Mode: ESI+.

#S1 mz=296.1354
++++ 50-100%	296.1344 [precursor], 164.0951
+++ 20-50%	121.0499, 120.0424
++ 5-20%	165.0942, 149.0701 [C8H9N2O+], 136.0607, 123.0641, 122.0550, 119.0321, 99.0417
+ 0-5%	162.0772, 108.0508, 94.0360
Best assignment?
[M+H]+ of C12H17N5O4. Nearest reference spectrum N6,N6-Dimethyladenosine, CN(C)c1ncnc2c1ncn2C1OC(CO)C(O)C1O; the fit is partial, so an isomer is as likely. It comes off at 4.6 min.

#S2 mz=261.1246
++++ 50-100%	107.0481 [C7H7O+]
+++ 20-50%	261.1227 [precursor], 91.0499 [C2H7N2O2+]
++ 5-20%	136.0723, 130.0665, 123.0784 [C8H11O+], 120.0764, 119.0461 [C3H7N2O3+], 108.0499, 103.0530 [C8H7+], 98.0581 [C5H8NO+]
+ 0-5%	197.1283, 101.0668, 97.0617
Best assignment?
cyclo(tyrosyl-prolyl), O=C1NC(Cc2ccc(O)cc2)C(=O)N2CCCC12 or a close isomer (C14H16N2O3, [M+H]+). It comes off at 5.3 min.
Possible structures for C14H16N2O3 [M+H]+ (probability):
cyclo(tyrosyl-prolyl), O=C1NC(Cc2ccc(O)cc2)C(=O)N2CCCC12 95%
none of these 5%

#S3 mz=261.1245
++++ 50-100%	107.0483 [C7H7O+]
+++ 20-50%	261.1225 [precursor], 136.0749 [C8H10NO+]
++ 5-20%	119.0470 [C8H7O+], 113.0706 [C5H9N2O+], 108.0516, 98.0552, 91.0489 [C2H7N2O2+]
+ 0-5%	155.0814 [C7H11N2O2+], 137.0755, 92.0533
Annotation?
Formula C14H16N2O3, ion [M+H]+. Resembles cyclo(tyrosyl-prolyl) (C(c1ccc(O)cc1)C1N=C(O)C2CCCN2C1=O) but not peak for peak; possibly an isomer. It comes off at 5.7 min.

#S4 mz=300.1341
++++ 50-100%	300.1313 [precursor], 283.1065 [C16H15N2O3+]
+++ 20-50%	255.1133 [C15H15N2O2+]
++ 5-20%	284.1103, 265.0978 [C16H13N2O2+], 256.1127
+ 0-5%	298.1198, 281.1165, 266.1123, 130.0648 [C9H8N+], 121.0619 [C3H9N2O3+], 103.0559
What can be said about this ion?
C16H18N3O3+; most likely C16H17N3O3 as [M+H]+. No structure assigned. It comes off at 6.2 min.

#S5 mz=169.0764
++++ 50-100%	115.0520 [C9H7+]
++ 5-20%	169.0748 [precursor], 141.0528, 140.0472 [C10H6N+], 116.0542, 89.0366 [C7H5+]
+ 0-5%	132.0514, 117.0509, 114.0436
What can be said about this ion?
C11H9N2+; most likely C11H8N2 as [M+H]+. No structure assigned. Class: Indoles and derivatives. It comes off at 6.3 min.
Possible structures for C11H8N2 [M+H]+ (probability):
Norharman, c1ccc2c(c1)[nH]c1cnccc12 6%
Carboline, c1ccc2c(c1)[nH]c1ncccc12 5%
none of these 89%

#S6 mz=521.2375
++++ 50-100%	261.1230, 120.0791 [C8H10N+]
++ 5-20%	262.1259, 121.0812, 103.0510 [C3H7N2O2+]
+ 0-5%	263.1297, 187.1240, 170.0805 [C8H12NO3+], 160.1108, 114.0533
Identity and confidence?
The ion is C28H33N4O6+. It comes off at 6.8 min.

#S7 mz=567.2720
++++ 50-100%	284.1388, 130.0638 [C9H8N+]
+++ 20-50%	285.1414
++ 5-20%	132.0785 [C9H10N+], 131.0663
+ 0-5%	286.1415, 125.0684
Best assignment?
The ion is C32H35N6O4+. Class: Carboxylic acids and derivatives. It comes off at 8.6 min.

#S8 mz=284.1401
++++ 50-100%	130.0636 [C9H8N+ indolylmethyl (quinolinium)]
++ 5-20%	284.1385 [precursor], 131.0666, 103.0507 [C3H7N2O2+]
+ 0-5%	132.0781, 117.0539, 115.0561
Which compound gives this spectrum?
Level 2: cyclo(L-Trp-L-Pro) | C16H17N3O2 | [M+H]+ | O=C1NC(Cc2c[nH]c3ccccc23)C(=O)N2CCCC12. It comes off at 9.3 min.

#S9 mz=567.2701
++++ 50-100%	284.1393, 130.0651 [C9H8N+]
++ 5-20%	285.1411, 132.0778, 131.0663
+ 0-5%	170.0601 [C11H8NO+], 159.0903, 125.0684
Best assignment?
The ion is C32H35N6O4+. Class: Carboxylic acids and derivatives. It comes off at 9.3 min.

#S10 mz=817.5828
++++ 50-100%	374.2756, 373.2715 [C24H37O3+], 355.2609 [C24H35O2+]
+++ 20-50%	481.1839, 356.2648
++ 5-20%	482.1886, 391.2777, 375.2820, 357.2675, 130.0835
+ 0-5%	817.5767 [precursor], 800.5723, 392.2917, 337.2444
Identity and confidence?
The ion is C48H81O10+. It comes off at 12.7 min.
Possible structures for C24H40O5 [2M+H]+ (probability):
cholic acid, CC(CCC(=O)O)C1CCC2C3C(O)CC4CC(O)CCC4(C)C3CC(O)C12C 30%
none of these 70%

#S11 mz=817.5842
++++ 50-100%	374.2762, 373.2729 [C24H37O3+], 356.2651, 355.2627 [C24H35O2+]
++ 5-20%	392.2858, 391.2807 [C24H39O4+], 375.2776, 357.2657, 337.2526 [C24H33O+]
+ 0-5%	800.5743, 799.5708, 338.2582, 319.2419, 105.0671
What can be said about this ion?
The ion is C48H81O10+. Class: Steroids and steroid derivatives. It comes off at 13.5 min.
Possible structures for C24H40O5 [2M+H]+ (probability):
cholic acid, CC(CCC(=O)O)C1CCC2C3C(O)CC4CC(O)CCC4(C)C3CC(O)C12C 30%
none of these 70%

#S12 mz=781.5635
++++ 50-100%	373.2701 [C24H37O3+], 355.2596 [C24H35O2+]
+++ 20-50%	374.2717
++ 5-20%	467.1905, 379.2457 [C22H35O5+], 356.2663, 339.2435, 337.2325 [C20H33O4+]
+ 0-5%	427.2617, 376.1589, 375.1386, 357.2694, 319.2382, 121.0924
What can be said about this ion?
The ion is C48H77O8+. It comes off at 13.6 min.

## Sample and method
Organism: Streptomyces fradiae
Instrument: micrOTOF-Q II
Run details: medium: A1 liquid medium; material: bacterial culture extract; insecticidal activity class: A; method: C18 reverse phase, ESI positive, micrOTOF-Q II; extract: ethyl acetate
Project: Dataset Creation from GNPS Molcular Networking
Tags: Marine, Bacteria
